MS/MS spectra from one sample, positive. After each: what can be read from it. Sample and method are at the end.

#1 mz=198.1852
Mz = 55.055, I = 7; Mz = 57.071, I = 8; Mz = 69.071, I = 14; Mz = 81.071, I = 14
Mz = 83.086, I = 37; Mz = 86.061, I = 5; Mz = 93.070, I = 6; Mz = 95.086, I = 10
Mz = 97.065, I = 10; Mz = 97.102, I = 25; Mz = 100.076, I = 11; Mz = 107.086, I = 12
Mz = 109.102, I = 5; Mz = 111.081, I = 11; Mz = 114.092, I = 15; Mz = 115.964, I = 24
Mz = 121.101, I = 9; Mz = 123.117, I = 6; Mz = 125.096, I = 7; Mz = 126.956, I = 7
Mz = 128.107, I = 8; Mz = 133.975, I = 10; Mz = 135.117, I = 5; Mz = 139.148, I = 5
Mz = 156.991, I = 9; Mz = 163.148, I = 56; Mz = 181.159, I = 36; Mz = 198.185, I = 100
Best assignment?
Composition C12H24NO+; not identified further. Confidence 1.00. RT 8.6 min.
Peak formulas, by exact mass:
  m/z 198.185 C12H24NO+ (precursor)
  m/z 181.159 C12H21O+ loss of NH3
  m/z 163.148 C12H19+ loss of H2O + NH3
  m/z 139.148 C10H19+ loss of C2H5NO
  m/z 135.117 C10H15+ loss of C2H9NO
  m/z 128.107 C7H14NO+ loss of C5H10
  m/z 125.096 C8H13O+ loss of C4H11N
  m/z 123.117 C9H15+ loss of C3H9NO
  m/z 121.101 C9H13+ loss of C3H11NO
  m/z 114.092 C6H12NO+ loss of C6H12
  m/z 111.081 C7H11O+ loss of C5H13N
  m/z 109.102 C8H13+ loss of C4H11NO
  m/z 107.086 C8H11+ loss of C4H13NO
  m/z 100.076 C5H10NO+ loss of C7H14
  m/z 97.102 C7H13+ loss of C5H11NO
  m/z 97.065 C6H9O+ loss of C6H15N
  m/z 95.086 C7H11+ loss of C5H13NO
  m/z 93.070 C7H9+ loss of C5H15NO
  m/z 86.061 C4H8NO+ loss of C8H16
  m/z 83.086 C6H11+ loss of C6H13NO
  m/z 81.071 C6H9+ loss of C6H15NO
  m/z 69.071 C5H9+ loss of C7H15NO
  m/z 57.071 C4H9+ loss of C8H15NO
  m/z 55.055 C4H7+ loss of C8H17NO

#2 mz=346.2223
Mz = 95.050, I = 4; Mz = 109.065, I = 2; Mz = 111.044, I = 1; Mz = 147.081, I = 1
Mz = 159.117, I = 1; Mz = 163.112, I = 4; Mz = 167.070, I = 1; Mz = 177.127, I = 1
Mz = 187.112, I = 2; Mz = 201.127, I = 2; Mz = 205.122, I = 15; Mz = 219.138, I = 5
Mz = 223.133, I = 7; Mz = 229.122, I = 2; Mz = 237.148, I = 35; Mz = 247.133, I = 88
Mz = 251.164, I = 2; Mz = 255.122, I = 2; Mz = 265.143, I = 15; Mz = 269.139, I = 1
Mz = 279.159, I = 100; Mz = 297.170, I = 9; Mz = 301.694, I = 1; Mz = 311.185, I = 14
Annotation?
C17H32NO6+; most likely C17H28O6 as [M+NH4]+. No structure assigned. Confidence 0.99. RT 8.6 min.
Peak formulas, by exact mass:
  m/z 311.185 C17H27O5+ loss of H2O + NH3
  m/z 297.170 C16H25O5+ loss of CH7NO
  m/z 279.159 C16H23O4+ loss of CH9NO2
  m/z 265.143 C15H21O4+ loss of C2H11NO2
  m/z 247.133 C15H19O3+ loss of C2H13NO3
  m/z 237.148 C14H21O3+ loss of C3H11NO3
  m/z 219.138 C14H19O2+ loss of C3H13NO4

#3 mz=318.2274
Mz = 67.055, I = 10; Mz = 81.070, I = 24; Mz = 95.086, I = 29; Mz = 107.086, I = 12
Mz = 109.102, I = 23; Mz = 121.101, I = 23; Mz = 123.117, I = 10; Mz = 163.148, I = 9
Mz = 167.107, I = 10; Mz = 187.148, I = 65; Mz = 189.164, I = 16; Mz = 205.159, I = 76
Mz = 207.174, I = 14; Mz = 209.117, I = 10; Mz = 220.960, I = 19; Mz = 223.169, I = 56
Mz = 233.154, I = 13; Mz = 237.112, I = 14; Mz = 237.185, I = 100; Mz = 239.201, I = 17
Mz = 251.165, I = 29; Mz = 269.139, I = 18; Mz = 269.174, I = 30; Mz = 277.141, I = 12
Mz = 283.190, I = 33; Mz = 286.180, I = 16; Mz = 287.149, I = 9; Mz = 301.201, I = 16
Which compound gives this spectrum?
Composition C16H32NO5+; not identified further. Confidence 1.00. RT 8.6 min.
Peak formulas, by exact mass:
  m/z 301.201 C16H29O5+ loss of NH3
  m/z 283.190 C16H27O4+ loss of H2O + NH3
  m/z 269.174 C15H25O4+ loss of CH7NO
  m/z 251.165 C15H23O3+ loss of CH9NO2
  m/z 239.201 C15H27O2+ loss of CH5NO3
  m/z 237.185 C15H25O2+ loss of CH7NO3
  m/z 233.154 C15H21O2+ loss of CH11NO3
  m/z 223.169 C14H23O2+ loss of C2H9NO3
  m/z 207.174 C14H23O+ loss of C2H9NO4
  m/z 205.159 C14H21O+ loss of C2H11NO4
  m/z 189.164 C14H21+ loss of C2H11NO5
  m/z 187.148 C14H19+ loss of C2H13NO5
  m/z 167.107 C10H15O2+ loss of C6H17NO3
  m/z 163.148 C12H19+ loss of C4H13NO5
  m/z 123.117 C9H15+ loss of C7H17NO5
  m/z 121.101 C9H13+ loss of C7H19NO5
  m/z 109.102 C8H13+
  m/z 107.086 C8H11+
  m/z 95.086 C7H11+
  m/z 81.070 C6H9+
  m/z 67.055 C5H7+

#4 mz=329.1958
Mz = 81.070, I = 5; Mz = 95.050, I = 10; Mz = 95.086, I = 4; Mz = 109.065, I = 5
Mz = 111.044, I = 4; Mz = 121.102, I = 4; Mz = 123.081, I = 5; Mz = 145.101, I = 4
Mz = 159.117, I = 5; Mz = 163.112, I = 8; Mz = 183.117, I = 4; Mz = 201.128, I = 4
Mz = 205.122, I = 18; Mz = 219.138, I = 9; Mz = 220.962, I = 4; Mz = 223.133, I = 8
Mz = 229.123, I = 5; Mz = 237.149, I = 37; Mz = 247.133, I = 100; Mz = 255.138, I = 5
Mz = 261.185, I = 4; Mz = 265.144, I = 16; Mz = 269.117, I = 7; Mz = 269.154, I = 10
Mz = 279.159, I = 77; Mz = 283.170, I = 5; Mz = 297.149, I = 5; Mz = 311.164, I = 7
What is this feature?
C17H29O6+; most likely C17H28O6 as [M+H]+. No structure assigned. Confidence 0.93. RT 8.6 min.
Peak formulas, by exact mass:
  m/z 279.159 C16H23O4+ loss of CH6O2
  m/z 265.144 C15H21O4+ loss of C2H8O2
  m/z 247.133 C15H19O3+ loss of C2H10O3
  m/z 237.149 C14H21O3+ loss of C3H8O3
  m/z 229.123 C15H17O2+ loss of C2H12O4
  m/z 223.133 C13H19O3+ loss of C4H10O3
  m/z 219.138 C14H19O2+ loss of C3H10O4
  m/z 201.128 C14H17O+ loss of C3H12O5
  m/z 183.117 C14H15+ loss of C3H14O6
  m/z 163.112 C11H15O+ loss of C6H14O5
  m/z 159.117 C12H15+ loss of C5H14O6
  m/z 145.101 C11H13+ loss of C6H16O6
  m/z 123.081 C8H11O+
  m/z 121.102 C9H13+
  m/z 111.044 C6H7O2+
  m/z 109.065 C7H9O+
  m/z 95.086 C7H11+
  m/z 95.050 C6H7O+
  m/z 81.070 C6H9+

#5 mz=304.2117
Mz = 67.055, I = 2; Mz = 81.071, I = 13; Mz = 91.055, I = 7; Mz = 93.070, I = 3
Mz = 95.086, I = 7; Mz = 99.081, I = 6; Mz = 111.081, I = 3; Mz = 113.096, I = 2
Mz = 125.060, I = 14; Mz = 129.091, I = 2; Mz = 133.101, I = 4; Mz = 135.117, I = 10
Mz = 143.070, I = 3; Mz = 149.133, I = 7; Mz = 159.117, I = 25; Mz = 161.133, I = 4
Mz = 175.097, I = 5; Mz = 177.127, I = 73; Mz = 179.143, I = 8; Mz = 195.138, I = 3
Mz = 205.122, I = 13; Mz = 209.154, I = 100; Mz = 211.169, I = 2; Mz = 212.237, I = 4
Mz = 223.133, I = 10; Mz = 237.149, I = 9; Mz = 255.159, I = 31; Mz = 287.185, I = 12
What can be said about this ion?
Composition C15H30NO5+; not identified further. Confidence 1.00. RT 8.6 min.
Peak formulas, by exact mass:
  m/z 287.185 C15H27O5+ loss of NH3
  m/z 255.159 C14H23O4+ loss of CH7NO
  m/z 237.149 C14H21O3+ loss of CH9NO2
  m/z 223.133 C13H19O3+ loss of C2H11NO2
  m/z 209.154 C13H21O2+ loss of C2H9NO3
  m/z 205.122 C13H17O2+ loss of C2H13NO3
  m/z 179.143 C12H19O+ loss of C3H11NO4
  m/z 177.127 C12H17O+ loss of C3H13NO4
  m/z 175.097 C8H15O4+ loss of C7H15NO
  m/z 159.117 C12H15+ loss of C3H15NO5
  m/z 149.133 C11H17+ loss of C4H13NO5
  m/z 135.117 C10H15+ loss of C5H15NO5
  m/z 125.060 C7H9O2+ loss of C8H21NO3
  m/z 99.081 C6H11O+
  m/z 95.086 C7H11+
  m/z 91.055 C7H7+
  m/z 81.071 C6H9+

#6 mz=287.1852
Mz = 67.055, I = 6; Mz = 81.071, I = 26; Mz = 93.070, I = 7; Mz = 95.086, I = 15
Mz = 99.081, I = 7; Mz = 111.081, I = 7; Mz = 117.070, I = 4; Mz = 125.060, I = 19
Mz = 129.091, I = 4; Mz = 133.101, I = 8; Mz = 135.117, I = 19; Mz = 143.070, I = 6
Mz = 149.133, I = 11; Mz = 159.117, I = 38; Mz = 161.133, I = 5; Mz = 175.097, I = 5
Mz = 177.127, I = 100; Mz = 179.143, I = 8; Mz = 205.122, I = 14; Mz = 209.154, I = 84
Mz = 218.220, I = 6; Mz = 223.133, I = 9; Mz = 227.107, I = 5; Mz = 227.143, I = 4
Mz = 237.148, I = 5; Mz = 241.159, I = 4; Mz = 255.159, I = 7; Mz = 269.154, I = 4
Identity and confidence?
C15H27O5+; most likely C15H26O5 as [M+H]+. No structure assigned. Confidence 0.97. RT 8.6 min.
Peak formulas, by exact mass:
  m/z 255.159 C14H23O4+ loss of CH4O
  m/z 237.148 C14H21O3+ loss of CH6O2
  m/z 223.133 C13H19O3+ loss of C2H8O2
  m/z 209.154 C13H21O2+ loss of C2H6O3
  m/z 205.122 C13H17O2+ loss of C2H10O3
  m/z 179.143 C12H19O+ loss of C3H8O4
  m/z 177.127 C12H17O+ loss of C3H10O4
  m/z 175.097 C8H15O4+ loss of C7H12O
  m/z 161.133 C12H17+ loss of C3H10O5
  m/z 159.117 C12H15+ loss of C3H12O5
  m/z 149.133 C11H17+ loss of C4H10O5
  m/z 143.070 C7H11O3+ loss of C8H16O2
  m/z 135.117 C10H15+ loss of C5H12O5
  m/z 133.101 C10H13+ loss of C5H14O5
  m/z 125.060 C7H9O2+ loss of C8H18O3
  m/z 111.081 C7H11O+ loss of C8H16O4
  m/z 99.081 C6H11O+ loss of C9H16O4
  m/z 95.086 C7H11+ loss of C8H16O5
  m/z 93.070 C7H9+ loss of C8H18O5
  m/z 81.071 C6H9+
  m/z 67.055 C5H7+

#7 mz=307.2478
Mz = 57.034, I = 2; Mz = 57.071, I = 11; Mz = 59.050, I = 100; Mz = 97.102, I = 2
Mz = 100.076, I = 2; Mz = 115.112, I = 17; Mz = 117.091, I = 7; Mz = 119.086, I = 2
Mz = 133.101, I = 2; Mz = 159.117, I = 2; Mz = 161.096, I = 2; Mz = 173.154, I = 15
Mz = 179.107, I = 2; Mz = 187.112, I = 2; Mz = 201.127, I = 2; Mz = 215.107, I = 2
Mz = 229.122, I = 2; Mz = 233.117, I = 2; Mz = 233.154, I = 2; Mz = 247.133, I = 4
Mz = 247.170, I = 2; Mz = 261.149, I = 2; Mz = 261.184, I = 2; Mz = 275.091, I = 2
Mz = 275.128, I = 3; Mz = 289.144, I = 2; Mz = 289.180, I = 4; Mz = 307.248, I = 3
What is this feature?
C16H35O5+; most likely C16H34O5 as [M+H]+. No structure assigned. Confidence 0.99. RT 8.6 min.
Ranked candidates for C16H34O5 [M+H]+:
  3-[3-[3-(3-butoxypropoxy)propoxy]propoxy]propan-1-ol, CCCCOCCCOCCCOCCCOCCCO (23%)
  CCCCOCC(C)OCC(C)OCC(C)OCC(C)O (13%)
  other (64%)
Peak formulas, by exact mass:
  m/z 307.248 C16H35O5+ (precursor)
  m/z 173.154 C10H21O2+ loss of C6H14O3
  m/z 117.091 C6H13O2+ loss of C10H22O3
  m/z 115.112 C7H15O+ loss of C9H20O4
  m/z 59.050 C3H7O+
  m/z 57.071 C4H9+

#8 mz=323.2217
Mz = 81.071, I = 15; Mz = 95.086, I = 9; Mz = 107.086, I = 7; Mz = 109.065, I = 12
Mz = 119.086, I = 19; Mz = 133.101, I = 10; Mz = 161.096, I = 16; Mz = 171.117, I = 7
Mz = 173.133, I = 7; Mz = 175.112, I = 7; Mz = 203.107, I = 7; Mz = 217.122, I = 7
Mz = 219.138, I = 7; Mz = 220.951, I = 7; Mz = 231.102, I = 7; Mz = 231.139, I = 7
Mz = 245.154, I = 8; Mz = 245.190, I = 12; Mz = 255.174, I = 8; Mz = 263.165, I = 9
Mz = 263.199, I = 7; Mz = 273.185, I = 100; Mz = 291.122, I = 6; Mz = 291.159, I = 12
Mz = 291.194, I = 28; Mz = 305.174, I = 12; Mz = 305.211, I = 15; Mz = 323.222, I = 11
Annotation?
Composition C19H31O4+; not identified further. Confidence 0.99. RT 8.6 min.
Peak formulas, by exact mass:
  m/z 323.222 C19H31O4+ (precursor)
  m/z 273.185 C18H25O2+ loss of CH6O2
  m/z 263.165 C16H23O3+ loss of C3H8O
  m/z 255.174 C18H23O+ loss of CH8O3
  m/z 245.190 C17H25O+ loss of C2H6O3
  m/z 245.154 C16H21O2+ loss of C3H10O2
  m/z 219.138 C14H19O2+ loss of C5H12O2
  m/z 175.112 C12H15O+ loss of C7H16O3
  m/z 173.133 C13H17+ loss of C6H14O4
  m/z 171.117 C13H15+ loss of C6H16O4
  m/z 161.096 C11H13O+ loss of C8H18O3
  m/z 133.101 C10H13+ loss of C9H18O4
  m/z 119.086 C9H11+
  m/z 109.065 C7H9O+
  m/z 107.086 C8H11+
  m/z 95.086 C7H11+
  m/z 81.071 C6H9+

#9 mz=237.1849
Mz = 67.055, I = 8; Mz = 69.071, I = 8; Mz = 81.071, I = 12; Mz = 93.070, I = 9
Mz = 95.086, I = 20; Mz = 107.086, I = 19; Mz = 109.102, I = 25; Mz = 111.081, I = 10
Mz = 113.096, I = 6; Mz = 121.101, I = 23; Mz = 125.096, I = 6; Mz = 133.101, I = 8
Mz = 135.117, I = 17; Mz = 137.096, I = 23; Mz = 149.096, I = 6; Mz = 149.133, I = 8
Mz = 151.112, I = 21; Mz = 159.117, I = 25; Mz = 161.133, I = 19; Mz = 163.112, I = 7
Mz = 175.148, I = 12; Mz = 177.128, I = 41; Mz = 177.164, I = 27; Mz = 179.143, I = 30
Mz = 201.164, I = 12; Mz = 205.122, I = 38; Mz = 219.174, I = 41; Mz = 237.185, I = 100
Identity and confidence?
Composition C15H25O2+; not identified further. Confidence 1.00. RT 8.6 min.
Peak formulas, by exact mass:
  m/z 237.185 C15H25O2+ (precursor)
  m/z 219.174 C15H23O+ loss of H2O
  m/z 201.164 C15H21+ loss of 2 H2O
  m/z 179.143 C12H19O+ loss of C3H6O
  m/z 177.164 C13H21+ loss of C2H4O2
  m/z 177.128 C12H17O+ loss of C3H8O
  m/z 175.148 C13H19+ loss of C2H6O2
  m/z 163.112 C11H15O+ loss of C4H10O
  m/z 161.133 C12H17+ loss of C3H8O2
  m/z 159.117 C12H15+ loss of C3H10O2
  m/z 151.112 C10H15O+ loss of C5H10O
  m/z 149.133 C11H17+ loss of C4H8O2
  m/z 149.096 C10H13O+ loss of C5H12O
  m/z 137.096 C9H13O+ loss of C6H12O
  m/z 135.117 C10H15+ loss of C5H10O2
  m/z 133.101 C10H13+ loss of C5H12O2
  m/z 125.096 C8H13O+ loss of C7H12O
  m/z 121.101 C9H13+ loss of C6H12O2
  m/z 113.096 C7H13O+ loss of C8H12O
  m/z 111.081 C7H11O+ loss of C8H14O
  m/z 109.102 C8H13+ loss of C7H12O2
  m/z 107.086 C8H11+ loss of C7H14O2
  m/z 95.086 C7H11+ loss of C8H14O2
  m/z 93.070 C7H9+ loss of C8H16O2
  m/z 81.071 C6H9+ loss of C9H16O2
  m/z 69.071 C5H9+ loss of C10H16O2
  m/z 67.055 C5H7+ loss of C10H18O2

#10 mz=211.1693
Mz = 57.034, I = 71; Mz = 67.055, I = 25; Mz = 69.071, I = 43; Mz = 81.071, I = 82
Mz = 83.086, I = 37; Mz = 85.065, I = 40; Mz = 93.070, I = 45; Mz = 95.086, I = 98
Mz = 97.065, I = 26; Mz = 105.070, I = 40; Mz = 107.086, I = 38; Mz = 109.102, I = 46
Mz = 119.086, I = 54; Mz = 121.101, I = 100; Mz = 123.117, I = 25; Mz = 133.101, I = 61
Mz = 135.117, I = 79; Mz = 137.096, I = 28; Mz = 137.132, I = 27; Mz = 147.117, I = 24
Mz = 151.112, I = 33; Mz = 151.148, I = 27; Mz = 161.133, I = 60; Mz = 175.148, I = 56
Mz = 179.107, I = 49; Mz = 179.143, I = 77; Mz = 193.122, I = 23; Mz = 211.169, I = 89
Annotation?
Composition C13H23O2+; not identified further. Confidence 1.00. RT 8.7 min.
Peak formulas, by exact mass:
  m/z 211.169 C13H23O2+ (precursor)
  m/z 179.143 C12H19O+ loss of CH4O
  m/z 175.148 C13H19+ loss of 2 H2O
  m/z 161.133 C12H17+ loss of CH6O2
  m/z 151.148 C11H19+ loss of C2H4O2
  m/z 151.112 C10H15O+ loss of C3H8O
  m/z 147.117 C11H15+ loss of C2H8O2
  m/z 137.132 C10H17+ loss of C3H6O2
  m/z 137.096 C9H13O+ loss of C4H10O
  m/z 135.117 C10H15+ loss of C3H8O2
  m/z 133.101 C10H13+ loss of C3H10O2
  m/z 123.117 C9H15+ loss of C4H8O2
  m/z 121.101 C9H13+ loss of C4H10O2
  m/z 109.102 C8H13+ loss of C5H10O2
  m/z 107.086 C8H11+ loss of C5H12O2
  m/z 105.070 C8H9+ loss of C5H14O2
  m/z 97.065 C6H9O+ loss of C7H14O
  m/z 95.086 C7H11+ loss of C6H12O2
  m/z 93.070 C7H9+ loss of C6H14O2
  m/z 85.065 C5H9O+ loss of C8H14O
  m/z 83.086 C6H11+ loss of C7H12O2
  m/z 81.071 C6H9+ loss of C7H14O2
  m/z 69.071 C5H9+ loss of C8H14O2
  m/z 67.055 C5H7+ loss of C8H16O2
  m/z 57.034 C3H5O+ loss of C10H18O

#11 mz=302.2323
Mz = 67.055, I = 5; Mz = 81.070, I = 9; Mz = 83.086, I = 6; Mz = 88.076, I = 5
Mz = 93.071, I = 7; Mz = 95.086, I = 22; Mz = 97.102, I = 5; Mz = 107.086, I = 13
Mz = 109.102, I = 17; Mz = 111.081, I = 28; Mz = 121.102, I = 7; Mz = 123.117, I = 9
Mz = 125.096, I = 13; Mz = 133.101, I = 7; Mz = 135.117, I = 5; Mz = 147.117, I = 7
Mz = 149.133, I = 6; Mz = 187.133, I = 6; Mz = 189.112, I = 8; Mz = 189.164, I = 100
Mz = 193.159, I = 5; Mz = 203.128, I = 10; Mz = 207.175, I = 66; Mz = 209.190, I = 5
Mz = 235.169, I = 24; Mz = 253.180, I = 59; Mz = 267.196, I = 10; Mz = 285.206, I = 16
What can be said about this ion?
Composition C16H32NO4+; not identified further. Confidence 1.00. RT 8.8 min.
Peak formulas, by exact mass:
  m/z 285.206 C16H29O4+ loss of NH3
  m/z 267.196 C16H27O3+ loss of H2O + NH3
  m/z 253.180 C15H25O3+ loss of CH7NO
  m/z 235.169 C15H23O2+ loss of CH9NO2
  m/z 209.190 C14H25O+ loss of C2H7NO3
  m/z 207.175 C14H23O+ loss of C2H9NO3
  m/z 203.128 C10H19O4+ loss of C6H13N
  m/z 193.159 C13H21O+ loss of C3H11NO3
  m/z 189.164 C14H21+ loss of C2H11NO4
  m/z 189.112 C9H17O4+ loss of C7H15N
  m/z 187.133 C10H19O3+ loss of C6H13NO
  m/z 149.133 C11H17+ loss of C5H15NO4
  m/z 147.117 C11H15+ loss of C5H17NO4
  m/z 135.117 C10H15+ loss of C6H17NO4
  m/z 133.101 C10H13+ loss of C6H19NO4
  m/z 125.096 C8H13O+ loss of C8H19NO3
  m/z 123.117 C9H15+ loss of C7H17NO4
  m/z 121.102 C9H13+ loss of C7H19NO4
  m/z 111.081 C7H11O+ loss of C9H21NO3
  m/z 109.102 C8H13+ loss of C8H19NO4
  m/z 107.086 C8H11+ loss of C8H21NO4
  m/z 97.102 C7H13+
  m/z 95.086 C7H11+
  m/z 93.071 C7H9+
  m/z 83.086 C6H11+
  m/z 81.070 C6H9+
  m/z 67.055 C5H7+

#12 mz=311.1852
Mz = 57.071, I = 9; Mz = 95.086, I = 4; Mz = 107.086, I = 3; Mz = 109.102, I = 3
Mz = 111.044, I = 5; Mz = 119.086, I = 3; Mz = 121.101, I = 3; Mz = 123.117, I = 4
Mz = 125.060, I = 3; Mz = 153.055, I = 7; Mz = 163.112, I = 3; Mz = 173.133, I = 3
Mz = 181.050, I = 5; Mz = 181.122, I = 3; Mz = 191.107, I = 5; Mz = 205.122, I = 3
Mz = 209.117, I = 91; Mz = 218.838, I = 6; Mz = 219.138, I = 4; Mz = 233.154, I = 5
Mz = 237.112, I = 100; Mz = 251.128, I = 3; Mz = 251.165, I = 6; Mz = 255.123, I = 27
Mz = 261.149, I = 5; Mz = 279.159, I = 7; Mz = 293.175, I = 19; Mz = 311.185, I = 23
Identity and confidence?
Best ion formula, uncertain: C17H27O5+. Confidence 0.83. RT 8.8 min.
Peak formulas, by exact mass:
  m/z 311.185 C17H27O5+ (precursor)
  m/z 293.175 C17H25O4+ loss of H2O
  m/z 279.159 C16H23O4+ loss of CH4O
  m/z 261.149 C16H21O3+ loss of CH6O2
  m/z 255.123 C13H19O5+ loss of C4H8
  m/z 251.165 C15H23O3+ loss of C2H4O2
  m/z 237.112 C13H17O4+ loss of C4H10O
  m/z 233.154 C15H21O2+ loss of C2H6O3
  m/z 209.117 C12H17O3+ loss of C5H10O2
  m/z 191.107 C12H15O2+ loss of C5H12O3
  m/z 181.050 C9H9O4+ loss of C8H18O
  m/z 153.055 C8H9O3+ loss of C9H18O2
  m/z 111.044 C6H7O2+
  m/z 57.071 C4H9+

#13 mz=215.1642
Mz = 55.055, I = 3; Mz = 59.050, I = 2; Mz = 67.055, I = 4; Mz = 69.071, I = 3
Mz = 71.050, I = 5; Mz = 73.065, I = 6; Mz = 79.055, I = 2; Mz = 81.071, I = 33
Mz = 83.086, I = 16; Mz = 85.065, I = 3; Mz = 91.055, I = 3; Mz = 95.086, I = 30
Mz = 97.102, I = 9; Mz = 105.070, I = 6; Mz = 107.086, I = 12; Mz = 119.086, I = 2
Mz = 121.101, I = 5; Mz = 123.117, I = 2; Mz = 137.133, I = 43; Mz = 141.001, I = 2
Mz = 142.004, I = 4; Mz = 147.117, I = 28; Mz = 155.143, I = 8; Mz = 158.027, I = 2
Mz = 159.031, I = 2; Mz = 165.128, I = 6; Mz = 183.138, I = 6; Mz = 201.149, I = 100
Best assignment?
C12H23O3+; most likely C12H22O3 as [M+H]+. No structure assigned. Confidence 1.00. RT 8.8 min.
Peak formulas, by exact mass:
  m/z 201.149 C11H21O3+ loss of CH2
  m/z 183.138 C11H19O2+ loss of CH4O
  m/z 165.128 C11H17O+ loss of CH6O2
  m/z 155.143 C10H19O+ loss of C2H4O2
  m/z 147.117 C11H15+ loss of CH8O3
  m/z 137.133 C10H17+ loss of C2H6O3
  m/z 121.101 C9H13+ loss of C3H10O3
  m/z 107.086 C8H11+ loss of C4H12O3
  m/z 105.070 C8H9+ loss of C4H14O3
  m/z 97.102 C7H13+ loss of C5H10O3
  m/z 95.086 C7H11+ loss of C5H12O3
  m/z 83.086 C6H11+ loss of C6H12O3
  m/z 81.071 C6H9+ loss of C6H14O3
  m/z 73.065 C4H9O+ loss of C8H14O2
  m/z 71.050 C4H7O+ loss of C8H16O2

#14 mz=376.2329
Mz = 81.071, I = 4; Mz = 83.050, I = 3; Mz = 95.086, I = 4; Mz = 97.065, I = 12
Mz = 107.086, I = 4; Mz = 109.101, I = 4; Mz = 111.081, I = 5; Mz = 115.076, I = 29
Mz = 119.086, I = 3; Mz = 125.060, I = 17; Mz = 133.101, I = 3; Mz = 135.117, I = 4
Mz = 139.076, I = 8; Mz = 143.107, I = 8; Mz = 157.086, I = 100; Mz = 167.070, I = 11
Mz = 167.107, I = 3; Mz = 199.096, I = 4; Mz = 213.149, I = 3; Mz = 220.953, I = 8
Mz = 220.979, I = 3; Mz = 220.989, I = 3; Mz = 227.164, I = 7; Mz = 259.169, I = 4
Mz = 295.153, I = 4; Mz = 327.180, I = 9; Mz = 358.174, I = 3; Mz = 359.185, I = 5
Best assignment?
C18H34NO7+; most likely C18H30O7 as [M+NH4]+. No structure assigned. Confidence 0.92. RT 8.8 min.
Peak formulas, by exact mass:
  m/z 327.180 C17H27O6+ loss of CH7NO
  m/z 259.169 C17H23O2+ loss of CH11NO5
  m/z 167.070 C9H11O3+
  m/z 157.086 C8H13O3+
  m/z 143.107 C8H15O2+
  m/z 139.076 C8H11O2+
  m/z 125.060 C7H9O2+
  m/z 115.076 C6H11O2+
  m/z 111.081 C7H11O+
  m/z 109.101 C8H13+
  m/z 97.065 C6H9O+
  m/z 95.086 C7H11+

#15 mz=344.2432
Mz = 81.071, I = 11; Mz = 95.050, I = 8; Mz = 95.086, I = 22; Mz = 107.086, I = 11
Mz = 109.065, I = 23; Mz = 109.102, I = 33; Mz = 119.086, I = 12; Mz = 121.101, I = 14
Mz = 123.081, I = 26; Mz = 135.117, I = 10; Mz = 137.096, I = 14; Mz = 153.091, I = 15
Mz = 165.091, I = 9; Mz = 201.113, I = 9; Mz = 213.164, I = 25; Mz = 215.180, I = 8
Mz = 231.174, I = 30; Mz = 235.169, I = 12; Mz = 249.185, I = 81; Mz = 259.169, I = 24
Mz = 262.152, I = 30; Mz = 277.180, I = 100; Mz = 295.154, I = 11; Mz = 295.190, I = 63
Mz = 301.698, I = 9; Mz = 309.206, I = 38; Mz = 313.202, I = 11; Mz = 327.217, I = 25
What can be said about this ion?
Composition C18H34NO5+; not identified further. Confidence 1.00. RT 8.8 min.
Peak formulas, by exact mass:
  m/z 327.217 C18H31O5+ loss of NH3
  m/z 313.202 C17H29O5+ loss of CH5N
  m/z 309.206 C18H29O4+ loss of H2O + NH3
  m/z 295.190 C17H27O4+ loss of CH7NO
  m/z 277.180 C17H25O3+ loss of CH9NO2
  m/z 259.169 C17H23O2+ loss of CH11NO3
  m/z 249.185 C16H25O2+ loss of C2H9NO3
  m/z 235.169 C15H23O2+ loss of C3H11NO3
  m/z 231.174 C16H23O+ loss of C2H11NO4
  m/z 215.180 C16H23+ loss of C2H11NO5
  m/z 213.164 C16H21+ loss of C2H13NO5
  m/z 201.113 C10H17O4+ loss of C8H17NO
  m/z 165.091 C10H13O2+ loss of C8H21NO3
  m/z 153.091 C9H13O2+ loss of C9H21NO3
  m/z 137.096 C9H13O+
  m/z 135.117 C10H15+
  m/z 123.081 C8H11O+
  m/z 121.101 C9H13+
  m/z 119.086 C9H11+
  m/z 109.102 C8H13+
  m/z 109.065 C7H9O+
  m/z 107.086 C8H11+
  m/z 95.086 C7H11+
  m/z 95.050 C6H7O+
  m/z 81.071 C6H9+

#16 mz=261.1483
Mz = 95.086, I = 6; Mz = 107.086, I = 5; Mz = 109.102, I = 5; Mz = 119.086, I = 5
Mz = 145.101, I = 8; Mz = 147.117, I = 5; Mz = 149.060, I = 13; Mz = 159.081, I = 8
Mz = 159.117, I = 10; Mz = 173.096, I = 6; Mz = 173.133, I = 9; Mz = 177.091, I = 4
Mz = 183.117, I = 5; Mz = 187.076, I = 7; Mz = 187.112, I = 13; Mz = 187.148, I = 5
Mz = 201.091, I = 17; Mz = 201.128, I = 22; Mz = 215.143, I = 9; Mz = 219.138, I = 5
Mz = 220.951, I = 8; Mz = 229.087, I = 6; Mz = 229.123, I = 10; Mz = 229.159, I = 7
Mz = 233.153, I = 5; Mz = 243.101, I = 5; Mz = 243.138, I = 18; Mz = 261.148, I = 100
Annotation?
Composition C16H21O3+; not identified further. Confidence 1.00. RT 8.9 min.
Peak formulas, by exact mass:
  m/z 261.148 C16H21O3+ (precursor)
  m/z 243.138 C16H19O2+ loss of H2O
  m/z 233.153 C15H21O2+ loss of CO
  m/z 229.123 C15H17O2+ loss of CH4O
  m/z 219.138 C14H19O2+ loss of C2H2O
  m/z 215.143 C15H19O+ loss of CH2O2
  m/z 201.128 C14H17O+ loss of C2H4O2
  m/z 201.091 C13H13O2+ loss of C3H8O
  m/z 187.148 C14H19+ loss of C2H2O3
  m/z 187.112 C13H15O+ loss of C3H6O2
  m/z 187.076 C12H11O2+ loss of C4H10O
  m/z 183.117 C14H15+ loss of C2H6O3
  m/z 177.091 C11H13O2+ loss of C5H8O
  m/z 173.133 C13H17+ loss of C3H4O3
  m/z 173.096 C12H13O+ loss of C4H8O2
  m/z 159.117 C12H15+ loss of C4H6O3
  m/z 159.081 C11H11O+ loss of C5H10O2
  m/z 149.060 C9H9O2+ loss of C7H12O
  m/z 147.117 C11H15+ loss of C5H6O3
  m/z 145.101 C11H13+ loss of C5H8O3
  m/z 119.086 C9H11+ loss of C7H10O3
  m/z 109.102 C8H13+ loss of C8H8O3
  m/z 107.086 C8H11+ loss of C8H10O3
  m/z 95.086 C7H11+ loss of C9H10O3

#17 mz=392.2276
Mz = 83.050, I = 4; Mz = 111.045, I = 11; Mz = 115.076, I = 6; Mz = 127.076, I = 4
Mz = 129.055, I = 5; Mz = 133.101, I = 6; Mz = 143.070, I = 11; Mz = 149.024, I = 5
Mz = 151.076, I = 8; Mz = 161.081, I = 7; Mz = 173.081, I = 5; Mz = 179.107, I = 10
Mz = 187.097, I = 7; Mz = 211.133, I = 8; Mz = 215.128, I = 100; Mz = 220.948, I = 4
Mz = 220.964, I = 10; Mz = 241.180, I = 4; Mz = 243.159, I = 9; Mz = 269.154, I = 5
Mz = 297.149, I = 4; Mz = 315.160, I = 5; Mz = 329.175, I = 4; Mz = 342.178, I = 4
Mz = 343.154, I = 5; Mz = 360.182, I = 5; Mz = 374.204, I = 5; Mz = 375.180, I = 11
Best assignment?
C18H34NO8+; most likely C18H30O8 as [M+NH4]+. No structure assigned. Confidence 0.95. RT 8.9 min.
Peak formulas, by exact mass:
  m/z 243.159 C13H23O4+ loss of C5H11NO4
  m/z 215.128 C11H19O4+ loss of C7H15NO4
  m/z 211.133 C12H19O3+ loss of C6H15NO5
  m/z 187.097 C9H15O4+
  m/z 179.107 C11H15O2+
  m/z 173.081 C8H13O4+
  m/z 161.081 C7H13O4+
  m/z 151.076 C9H11O2+
  m/z 149.024 C8H5O3+
  m/z 143.070 C7H11O3+
  m/z 133.101 C10H13+
  m/z 129.055 C6H9O3+
  m/z 115.076 C6H11O2+
  m/z 111.045 C6H7O2+
  m/z 83.050 C5H7O+

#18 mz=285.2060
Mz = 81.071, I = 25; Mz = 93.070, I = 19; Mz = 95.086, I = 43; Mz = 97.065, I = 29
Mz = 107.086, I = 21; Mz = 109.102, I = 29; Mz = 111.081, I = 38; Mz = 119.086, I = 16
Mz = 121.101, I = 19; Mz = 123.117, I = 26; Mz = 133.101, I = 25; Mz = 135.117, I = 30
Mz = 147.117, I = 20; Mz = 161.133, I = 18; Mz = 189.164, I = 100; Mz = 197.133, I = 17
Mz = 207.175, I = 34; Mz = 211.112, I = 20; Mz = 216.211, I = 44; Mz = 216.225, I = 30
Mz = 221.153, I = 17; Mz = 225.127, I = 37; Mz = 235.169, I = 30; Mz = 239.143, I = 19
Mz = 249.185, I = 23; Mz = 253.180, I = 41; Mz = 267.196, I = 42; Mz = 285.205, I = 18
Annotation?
Composition C16H29O4+; not identified further. Confidence 1.00. RT 8.9 min.
Peak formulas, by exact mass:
  m/z 285.205 C16H29O4+ (precursor)
  m/z 267.196 C16H27O3+ loss of H2O
  m/z 253.180 C15H25O3+ loss of CH4O
  m/z 249.185 C16H25O2+ loss of 2 H2O
  m/z 235.169 C15H23O2+ loss of CH6O2
  m/z 221.153 C14H21O2+ loss of C2H8O2
  m/z 207.175 C14H23O+ loss of C2H6O3
  m/z 197.133 C15H17+ loss of CH12O4
  m/z 189.164 C14H21+ loss of C2H8O4
  m/z 147.117 C11H15+ loss of C5H14O4
  m/z 135.117 C10H15+ loss of C6H14O4
  m/z 133.101 C10H13+ loss of C6H16O4
  m/z 123.117 C9H15+ loss of C7H14O4
  m/z 121.101 C9H13+ loss of C7H16O4
  m/z 119.086 C9H11+ loss of C7H18O4
  m/z 111.081 C7H11O+ loss of C9H18O3
  m/z 109.102 C8H13+ loss of C8H16O4
  m/z 107.086 C8H11+ loss of C8H18O4
  m/z 97.065 C6H9O+ loss of C10H20O3
  m/z 95.086 C7H11+ loss of C9H18O4
  m/z 93.070 C7H9+ loss of C9H20O4
  m/z 81.071 C6H9+

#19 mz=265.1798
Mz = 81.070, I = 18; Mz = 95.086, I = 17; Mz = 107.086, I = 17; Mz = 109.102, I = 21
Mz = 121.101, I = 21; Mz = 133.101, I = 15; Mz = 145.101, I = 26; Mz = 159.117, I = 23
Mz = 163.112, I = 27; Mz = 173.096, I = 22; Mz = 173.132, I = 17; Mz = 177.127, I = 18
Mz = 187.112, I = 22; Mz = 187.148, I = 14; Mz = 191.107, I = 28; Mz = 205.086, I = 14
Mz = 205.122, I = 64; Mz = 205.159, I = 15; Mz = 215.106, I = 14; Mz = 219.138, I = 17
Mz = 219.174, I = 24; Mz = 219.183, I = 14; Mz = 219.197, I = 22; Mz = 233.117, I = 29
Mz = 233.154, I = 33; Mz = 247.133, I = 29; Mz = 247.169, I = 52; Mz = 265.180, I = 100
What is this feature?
Composition C16H25O3+; not identified further. Confidence 0.99. RT 8.9 min.
Peak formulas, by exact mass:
  m/z 265.180 C16H25O3+ (precursor)
  m/z 247.169 C16H23O2+ loss of H2O
  m/z 233.154 C15H21O2+ loss of CH4O
  m/z 219.174 C15H23O+ loss of CH2O2
  m/z 219.138 C14H19O2+ loss of C2H6O
  m/z 205.159 C14H21O+ loss of C2H4O2
  m/z 205.122 C13H17O2+ loss of C3H8O
  m/z 191.107 C12H15O2+ loss of C4H10O
  m/z 187.148 C14H19+ loss of C2H6O3
  m/z 187.112 C13H15O+ loss of C3H10O2
  m/z 177.127 C12H17O+ loss of C4H8O2
  m/z 173.132 C13H17+ loss of C3H8O3
  m/z 163.112 C11H15O+ loss of C5H10O2
  m/z 159.117 C12H15+ loss of C4H10O3
  m/z 145.101 C11H13+ loss of C5H12O3
  m/z 133.101 C10H13+ loss of C6H12O3
  m/z 121.101 C9H13+ loss of C7H12O3
  m/z 109.102 C8H13+ loss of C8H12O3
  m/z 107.086 C8H11+ loss of C8H14O3
  m/z 95.086 C7H11+ loss of C9H14O3
  m/z 81.070 C6H9+ loss of C10H16O3

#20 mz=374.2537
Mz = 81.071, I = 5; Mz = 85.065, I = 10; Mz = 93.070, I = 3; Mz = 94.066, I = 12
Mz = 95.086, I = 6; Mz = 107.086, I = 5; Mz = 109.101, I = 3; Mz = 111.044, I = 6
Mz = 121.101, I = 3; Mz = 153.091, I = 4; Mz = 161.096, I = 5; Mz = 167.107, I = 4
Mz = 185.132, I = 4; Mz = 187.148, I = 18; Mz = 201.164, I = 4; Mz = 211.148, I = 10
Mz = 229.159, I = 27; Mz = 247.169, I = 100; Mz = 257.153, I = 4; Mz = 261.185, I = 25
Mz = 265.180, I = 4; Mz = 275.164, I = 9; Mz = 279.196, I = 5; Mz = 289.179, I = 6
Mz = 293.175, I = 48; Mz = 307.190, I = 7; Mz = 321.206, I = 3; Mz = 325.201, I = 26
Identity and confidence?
Composition C19H36NO6+; not identified further. Confidence 1.00. RT 9.0 min.
Peak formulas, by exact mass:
  m/z 325.201 C18H29O5+ loss of CH7NO
  m/z 307.190 C18H27O4+ loss of CH9NO2
  m/z 293.175 C17H25O4+ loss of C2H11NO2
  m/z 279.196 C17H27O3+ loss of C2H9NO3
  m/z 275.164 C17H23O3+ loss of C2H13NO3
  m/z 261.185 C17H25O2+ loss of C2H11NO4
  m/z 247.169 C16H23O2+ loss of C3H13NO4
  m/z 229.159 C16H21O+ loss of C3H15NO5
  m/z 211.148 C16H19+ loss of C3H17NO6
  m/z 187.148 C14H19+ loss of C5H17NO6
  m/z 185.132 C14H17+ loss of C5H19NO6
  m/z 161.096 C11H13O+
  m/z 111.044 C6H7O2+
  m/z 107.086 C8H11+
  m/z 95.086 C7H11+
  m/z 85.065 C5H9O+
  m/z 81.071 C6H9+

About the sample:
Source given for the study: Synechococcus and Environmental
Instrument: Q-Exactive HF
Preparation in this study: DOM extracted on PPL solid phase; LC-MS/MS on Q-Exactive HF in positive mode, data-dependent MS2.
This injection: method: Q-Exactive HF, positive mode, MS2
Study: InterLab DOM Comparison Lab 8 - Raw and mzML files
